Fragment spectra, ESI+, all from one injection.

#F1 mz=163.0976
54.035:681[C3H4N+] 81.045:664[C4H5N2+] 82.053:500 83.061:173[C4H7N2+] 95.061:192[C5H7N2+] 120.056:255[C6H6N3+] 121.064:234[C6H7N3+•] 122.071:908[C6H8N3+] 123.080:342[C6H9N3+•] 124.088:108[C6H10N3+] 136.087:255[C7H10N3+] 148.087:108 161.082:186 163.098:999[C8H11N4+ precursor]
ID: Ion formula C8H11N4+; adduct and structure open. RT 4.2 min.

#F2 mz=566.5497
56.050:42[C3H6N+] 67.055:56[C5H7+] 81.070:44[C6H9+] 82.066:212[C5H8N+] 93.070:45[C7H9+] 95.086:44[C7H11+] 184.073:69 252.268:70[C17H34N+] 264.268:999[C18H34N+] 265.272:166 282.279:93[C18H36NO+] 548.540:93[C36H70NO2+]
ID: Lipid: Cer 18:1;O2/18:0 (C36H71NO3, [M+H]+). Double-bond positions are not determined. RT 4.1 min.

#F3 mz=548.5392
56.050:46[C3H6N+] 67.055:53[C5H7+] 79.055:47[C6H7+] 81.070:54[C6H9+] 82.066:206[C5H8N+] 93.070:41[C7H9+] 95.086:45[C7H11+] 96.081:42[C6H10N+] 252.268:81[C17H34N+] 264.268:999[C18H34N+] 265.272:176 282.279:95[C18H36NO+] 548.540:76[C36H70NO2+ precursor]
ID: Level 3: Cer 18:1;O2/18:0 | C36H71NO3 | [M+H-H2O]+. RT 4.1 min.

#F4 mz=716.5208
55.055:96[C4H7+] 57.071:179[C4H9+] 67.055:210[C5H7+] 69.070:135[C5H9+] 71.086:117[C5H11+] 81.070:239[C6H9+] 83.086:95[C6H11+] 86.097:313[C5H12N+] 95.086:213[C7H11+] 125.000:201[C2H6O4P+] 184.073:999[C5H15NO4P+] 575.503:384[C37H67O4+] 576.505:143 577.518:308
ID: Ion formula C39H75NO8P+; adduct and structure open. Likely class: Glycerophospholipids. RT 4.0 min.

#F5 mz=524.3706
57.071:56[C4H9+] 60.081:165[C3H10N+] 71.074:55 86.061:50[C4H8NO+] 86.097:492[C5H12N+] 98.985:50[H4O4P+] 104.107:984[C5H14NO+] 105.111:45 125.000:284[C2H6O4P+] 184.073:999[C5H15NO4P+] 185.077:55 341.304:53 506.360:56[C26H53NO6P+] 524.371:310[C26H55NO7P+ precursor]
ID: LPC 18:0, C26H54NO7P, [M+H]+; lysophosphatidylcholine by its class-specific fragments. RT 4.0 min.

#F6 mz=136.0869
54.035:111[C3H4N+] 56.050:232[C3H6N+] 68.050:263[C4H6N+] 93.045:191[C5H5N2+] 94.040:172[C4H4N3+] 95.061:402[C5H7N2+] 96.056:156[C4H6N3+] 96.069:239 109.076:394[C6H9N2+] 110.035:167 110.072:184[C5H8N3+] 119.035:208 134.071:217 136.087:999[C7H10N3+ precursor]
ID: Ion formula C7H10N3+; adduct and structure open. RT 4.1 min.

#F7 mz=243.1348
56.050:194[C3H6N+] 57.071:355[C4H9+] 62.061:218 67.055:239[C5H7+] 81.070:325[C6H9+] 93.070:205[C7H9+] 95.086:302[C7H11+] 120.056:275[C6H6N3+] 134.071:196[C7H8N3+] 161.082:999[C8H9N4+] 200.093:201[C10H10N5+] 202.108:930[C10H12N5+] 226.180:381 243.137:682[C12H15N6+ precursor]
ID: Ion formula C12H15N6+; adduct and structure open. This ion alone may not settle the call. RT 4.4 min.

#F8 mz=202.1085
79.030:92[C4H3N2+] 85.029:159 93.045:151[C5H5N2+] 119.060:98[C7H7N2+] 120.056:339[C6H6N3+] 121.064:93 122.071:136[C6H8N3+] 134.072:171[C7H8N3+] 135.066:92[C6H7N4+] 161.082:999[C8H9N4+] 162.088:147 175.098:123[C9H11N4+] 179.093:155 202.109:658[C10H12N5+ precursor]
ID: Ion formula C10H12N5+; adduct and structure open. RT 4.0 min.

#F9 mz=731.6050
60.081:57[C3H10N+] 86.097:278[C5H12N+] 125.000:206[C2H6O4P+] 184.073:999[C5H15NO4P+] 185.077:42
ID: SM 36:1;O2, C41H83N2O6P, [M+H]+; sphingomyelin by its class-specific fragments. RT 4.1 min.

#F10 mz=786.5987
60.081:62[C3H10N+] 86.097:303[C5H12N+] 125.000:207[C2H6O4P+] 184.073:999[C5H15NO4P+]
ID: Lipid: PC 36:2 (C44H84NO8P, [M+H]+). Only the total of carbons and double bonds is known. RT 4.2 min.

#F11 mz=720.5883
57.071:45[C4H9+] 60.081:61[C3H10N+] 86.097:276[C5H12N+] 125.000:190[C2H6O4P+] 184.073:999[C5H15NO4P+] 185.077:54 282.278:58 579.532:46
ID: ether phosphatidylcholine; PC O-32:0; C40H82NO7P; [M+H]+. Only the total of carbons and double bonds is known. RT 4.2 min.

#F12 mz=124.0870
54.035:21[C3H4N+] 56.050:23[C3H6N+] 59.061:9[C2H7N2+] 80.050:56[C5H6N+] 81.045:54[C4H5N2+] 82.053:28 82.066:9[C5H8N+] 83.061:136[C4H7N2+] 84.056:22[C3H6N3+] 96.045:13 97.076:28[C5H9N2+] 107.061:42[C6H7N2+] 122.072:82 124.087:999[C6H10N3+ precursor]
ID: Ion formula C6H10N3+; adduct and structure open. RT 4.3 min.

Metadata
Sample origin: Mus musculus
MS platform: Q Exactive
Extract: methanol-water (1:1)
Material: heart slices
Treatment: vehicle
Method: C8 column, positive mode, Q Exactive
Latitude and longitude as deposited: 35.19 N, 97.44 W
Dataset: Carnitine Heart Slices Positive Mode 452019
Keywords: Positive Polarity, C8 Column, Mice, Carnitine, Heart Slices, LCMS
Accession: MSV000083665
